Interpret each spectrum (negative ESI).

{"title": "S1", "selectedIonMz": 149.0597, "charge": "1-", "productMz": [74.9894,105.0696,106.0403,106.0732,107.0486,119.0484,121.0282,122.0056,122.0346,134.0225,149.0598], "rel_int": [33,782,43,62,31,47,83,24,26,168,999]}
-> Likely formula C9H10O2 ([M-H]-, ion C9H9O2-).
Chance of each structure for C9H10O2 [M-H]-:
  Hydrocinnamic acid, O=C(O)CCc1ccccc1 0.10
  4-ethylbenzoic-acid, CCc1ccc(C(=O)O)cc1 0.04
  3-Methylphenylacetic acid, Cc1cccc(CC(=O)O)c1 0.04
  other 0.82
Assigned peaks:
  105.0696 = C8H9- loss of CO2
  119.0484 = C8H7O- loss of CH2O
  121.0282 = C7H5O2- loss of C2H4
  149.0598 = C9H9O2- precursor

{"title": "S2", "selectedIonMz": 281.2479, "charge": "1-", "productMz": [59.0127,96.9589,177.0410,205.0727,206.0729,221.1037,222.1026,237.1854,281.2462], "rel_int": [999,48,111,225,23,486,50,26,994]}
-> Likely formula C18H34O2 ([M-H]-, ion C18H33O2-).
Assigned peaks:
  59.0127 = C2H3O2-
  281.2462 = C18H33O2- precursor

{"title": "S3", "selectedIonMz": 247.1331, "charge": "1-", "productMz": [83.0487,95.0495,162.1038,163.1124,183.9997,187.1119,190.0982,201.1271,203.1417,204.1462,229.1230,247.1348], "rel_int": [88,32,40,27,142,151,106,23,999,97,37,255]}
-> Composition C15H19O3-; not identified further.
Assigned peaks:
  83.0487 = C5H7O-
  187.1119 = C13H15O- loss of C2H4O2
  190.0982 = C12H14O2-•
  203.1417 = C14H19O- loss of CO2

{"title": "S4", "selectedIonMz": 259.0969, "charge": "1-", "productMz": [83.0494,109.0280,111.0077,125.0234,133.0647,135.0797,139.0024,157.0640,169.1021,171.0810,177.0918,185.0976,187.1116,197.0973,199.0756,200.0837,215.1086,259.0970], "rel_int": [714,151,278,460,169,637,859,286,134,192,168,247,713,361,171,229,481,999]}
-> Composition C15H15O4-; not identified further.
Assigned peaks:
  83.0494 = C5H7O-
  109.0280 = C6H5O2-
  111.0077 = C5H3O3-
  125.0234 = C6H5O3-
  133.0647 = C9H9O-
  135.0797 = C9H11O-
  157.0640 = C11H9O-
  171.0810 = C12H11O- loss of C3H4O3
  187.1116 = C13H15O- loss of C2O3
  199.0756 = C13H11O2- loss of C2H4O2
  200.0837 = C13H12O2-•
  259.0970 = C15H15O4- precursor

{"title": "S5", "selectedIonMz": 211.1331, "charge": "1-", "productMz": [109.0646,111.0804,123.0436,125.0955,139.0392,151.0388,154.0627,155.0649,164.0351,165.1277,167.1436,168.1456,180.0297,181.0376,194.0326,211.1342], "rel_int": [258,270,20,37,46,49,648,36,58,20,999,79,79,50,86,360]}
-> Composition C12H19O3-; not identified further.
Assigned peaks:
  109.0646 = C7H9O-
  111.0804 = C7H11O-
  139.0392 = C7H7O3- loss of C5H12
  154.0627 = C8H10O3-•
  167.1436 = C11H19O- loss of CO2

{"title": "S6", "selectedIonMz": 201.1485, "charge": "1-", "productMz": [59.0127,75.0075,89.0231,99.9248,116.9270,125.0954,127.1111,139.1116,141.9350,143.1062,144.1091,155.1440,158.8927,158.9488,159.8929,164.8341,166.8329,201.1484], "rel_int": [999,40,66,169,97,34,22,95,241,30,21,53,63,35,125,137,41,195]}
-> Composition C11H21O3-; not identified further.
Assigned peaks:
  59.0127 = C2H3O2-
  75.0075 = C2H3O3-
  89.0231 = C3H5O3-
  139.1116 = C9H15O- loss of C2H6O2
  201.1484 = C11H21O3- precursor

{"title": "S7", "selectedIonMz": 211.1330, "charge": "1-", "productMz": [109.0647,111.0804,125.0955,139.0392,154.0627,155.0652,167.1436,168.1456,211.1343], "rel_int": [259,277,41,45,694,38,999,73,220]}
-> Composition C12H19O3-; not identified further.
Assigned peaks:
  109.0647 = C7H9O-
  111.0804 = C7H11O-
  125.0955 = C8H13O- loss of C4H6O2
  139.0392 = C7H7O3- loss of C5H12
  154.0627 = C8H10O3-•
  167.1436 = C11H19O- loss of CO2

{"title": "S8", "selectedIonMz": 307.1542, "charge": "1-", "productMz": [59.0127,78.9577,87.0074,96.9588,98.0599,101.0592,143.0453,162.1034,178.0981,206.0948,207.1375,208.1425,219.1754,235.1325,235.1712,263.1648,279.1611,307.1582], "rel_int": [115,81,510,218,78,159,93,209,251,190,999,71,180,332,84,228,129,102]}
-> Composition C17H23O5-; not identified further.
Assigned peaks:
  59.0127 = C2H3O2-
  87.0074 = C3H3O3-
  101.0592 = C5H9O2-
  162.1034 = C11H14O-•
  178.0981 = C11H14O2-•
  207.1375 = C13H19O2-
  235.1325 = C14H19O3- loss of C3H4O2

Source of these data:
Species named by the depositors: Rattus norvegicus
Instrument: Thermo Q Exactive HF-X Orbitrap
Preparation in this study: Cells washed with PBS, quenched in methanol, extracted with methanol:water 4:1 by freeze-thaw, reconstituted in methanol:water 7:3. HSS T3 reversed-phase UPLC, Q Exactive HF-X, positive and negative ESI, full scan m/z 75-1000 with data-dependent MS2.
Method: negative ion mode, reversed phase HSS T3
Sample metadata: chromatography: Reversed phase; ACQUITY UPLC HSS T3 (100 x 2.1mm,1.8um); material: Rat H9C2 cell line
Study: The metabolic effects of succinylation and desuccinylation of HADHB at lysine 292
